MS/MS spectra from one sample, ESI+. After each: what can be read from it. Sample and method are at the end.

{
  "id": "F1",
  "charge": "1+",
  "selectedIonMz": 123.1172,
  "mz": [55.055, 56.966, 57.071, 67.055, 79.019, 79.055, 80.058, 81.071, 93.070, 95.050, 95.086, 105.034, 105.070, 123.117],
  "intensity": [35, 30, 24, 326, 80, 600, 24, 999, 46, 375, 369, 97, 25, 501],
  "ion": ["", "", "", "C5H7+ loss of C4H8", "", "C6H7+ loss of C3H8", "", "C6H9+ loss of C3H6", "C7H9+ loss of C2H6", "", "C7H11+ loss of C2H4", "", "", "precursor"]
}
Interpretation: Composition C9H15+; not identified further. tR 913 s.

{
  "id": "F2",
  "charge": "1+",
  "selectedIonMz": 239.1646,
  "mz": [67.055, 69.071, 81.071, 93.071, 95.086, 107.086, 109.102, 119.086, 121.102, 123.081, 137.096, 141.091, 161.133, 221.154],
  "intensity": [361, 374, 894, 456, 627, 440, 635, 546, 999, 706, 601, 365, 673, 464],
  "ion": ["C5H7+", "C5H9+", "C6H9+", "C7H9+", "C7H11+", "C8H11+", "C8H13+", "C9H11+", "C9H13+", "C8H11O+", "C9H13O+", "C8H13O2+ loss of C6H10O", "C12H17+ loss of C2H6O3", "C14H21O2+ loss of H2O"]
}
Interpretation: Composition C14H23O3+; not identified further. tR 913 s.

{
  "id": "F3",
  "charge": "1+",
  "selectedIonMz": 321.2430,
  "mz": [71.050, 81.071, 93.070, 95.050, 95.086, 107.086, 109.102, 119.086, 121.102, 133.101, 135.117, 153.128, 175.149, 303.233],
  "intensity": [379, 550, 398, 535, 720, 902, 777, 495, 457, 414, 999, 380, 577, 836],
  "ion": ["", "C6H9+", "C7H9+", "C6H7O+", "C7H11+", "C8H11+", "C8H13+", "C9H11+", "C9H13+", "C10H13+", "C10H15+", "C10H17O+", "C13H19+", "C20H31O2+ loss of H2O"]
}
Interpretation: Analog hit: copalic acid | C=C1CCC2C(C)(C)CCCC2(C)C1CCC(C)=CC(=O)O | [M+H]+ | delta +15.9949 | +O. (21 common, 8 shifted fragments) So [M+H]+ of C20H32O3. The scaffold is a hypothesis. tR 913 s.

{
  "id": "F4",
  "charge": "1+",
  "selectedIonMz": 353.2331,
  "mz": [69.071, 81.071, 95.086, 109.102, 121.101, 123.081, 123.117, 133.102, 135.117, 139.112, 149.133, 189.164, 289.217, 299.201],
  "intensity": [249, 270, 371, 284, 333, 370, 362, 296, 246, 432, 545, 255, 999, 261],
  "ion": ["C5H9+", "C6H9+", "C7H11+", "C8H13+", "C9H13+", "C8H11O+", "C9H15+", "C10H13+", "C10H15+", "C9H15O+", "C11H17+", "C14H21+", "C19H29O2+ loss of CH2O2 + H2O", "C20H27O2+ loss of 3 H2O"]
}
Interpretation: Likely formula C20H32O5 ([M+H]+, ion C20H33O5+). Likely class: Prenol lipids. tR 913 s.

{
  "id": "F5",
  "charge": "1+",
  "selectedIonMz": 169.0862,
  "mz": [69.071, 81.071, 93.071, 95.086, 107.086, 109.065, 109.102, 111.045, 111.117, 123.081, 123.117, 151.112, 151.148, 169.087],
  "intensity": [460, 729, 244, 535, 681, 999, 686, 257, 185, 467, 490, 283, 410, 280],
  "ion": ["C5H9+", "C6H9+ loss of C3H4O3", "C7H9+ loss of C2H4O3", "C7H11+ loss of C2H2O3", "C8H11+ loss of CH2O3", "C7H9O+ loss of C2H4O2", "", "C6H7O2+ loss of C3H6O", "", "C8H11O+ loss of CH2O2", "", "", "", "precursor"]
}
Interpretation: Composition C9H13O3+; not identified further. tR 911 s.

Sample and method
Species: Mus musculus
Mass spectrometer: Q-Exactive
Study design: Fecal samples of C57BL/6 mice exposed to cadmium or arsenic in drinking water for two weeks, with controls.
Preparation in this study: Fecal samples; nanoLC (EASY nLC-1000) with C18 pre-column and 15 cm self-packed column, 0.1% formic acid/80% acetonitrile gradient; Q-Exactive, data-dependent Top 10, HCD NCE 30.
Sample: strain: C57BL/6; time: 2 weeks exposure; material: feces; medium: drinking water; method: nanoLC Q-Exactive positive DDA
Project: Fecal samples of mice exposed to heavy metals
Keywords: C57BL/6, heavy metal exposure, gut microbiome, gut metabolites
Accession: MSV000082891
